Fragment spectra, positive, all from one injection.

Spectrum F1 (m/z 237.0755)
[219.0649,999] C12H11O4+
[201.0544,510] C12H9O3+
[237.0753,342] precursor
[149.0594,111] C9H9O2+
[191.0697,95] C11H11O3+
[220.0677,85]
[191.0343,84] C10H7O4+
[163.0747,56] C10H11O2+
[173.0592,56] C11H9O2+
[131.0980,46]
[85.0648,44] C5H9O+
[156.0647,44]
Identity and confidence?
C12H13O5+; most likely C12H12O5 as [M+H]+. No structure assigned. Estimated probability 0.87. Eluted at 2.7 min.

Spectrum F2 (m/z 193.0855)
[149.0597,999] C9H9O2+
[193.0858,879] precursor
[123.0440,785] C7H7O2+
[165.0909,481] C10H13O2+
[175.0752,76] C11H11O2+
[135.0439,76] C8H7O2+
[150.0630,49]
[133.1012,31]
[133.0647,28]
[58.0655,28]
[137.0596,27]
[121.0647,26]
[81.0701,25]
[124.0474,22]
[166.0948,22]
[147.0807,22]
Which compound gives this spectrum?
Composition C11H13O3+; not identified further. Estimated probability 1.00. Eluted at 2.8 min.

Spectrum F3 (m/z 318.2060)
[318.2063,999] precursor
[301.1793,128] C19H25O3+
[283.1692,103] C19H23O2+
[109.0647,58] C7H9O+
[189.0910,56] C12H13O2+
[300.1954,48] C19H26NO2+
[265.1582,44] C19H21O+
[229.1220,40] C15H17O2+
[247.1325,38] C15H19O3+
[171.0802,26] C12H11O+
[302.1830,11]
[84.0809,11] C5H10N+
[215.1070,10] C14H15O2+
[284.1735,10]
[245.1164,9] C15H17O3+
[241.1219,9] C16H17O2+
[255.1745,9] C18H23O+
[282.1840,9] C19H24NO+
[161.0598,8] C10H9O2+
[188.1068,7] C12H14NO+
[161.0959,7] C11H13O+
[227.1065,7]
[237.1267,7] C17H17O+
[81.0698,6] C6H9+
[214.1221,6] C14H16NO+
[197.0963,6]
[70.0654,5] C4H8N+
What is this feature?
Composition C19H28NO3+; not identified further. Estimated probability 0.99. Eluted at 2.8 min.

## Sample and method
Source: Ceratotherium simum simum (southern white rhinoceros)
Mass spectrometer: Q Exactive
Sex: male
Extract: methanol-water (1:1)
Method: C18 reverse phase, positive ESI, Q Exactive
Health: healthy
Material: feces
Title: SD Zoo - Rhino fecal samples 2019
Repository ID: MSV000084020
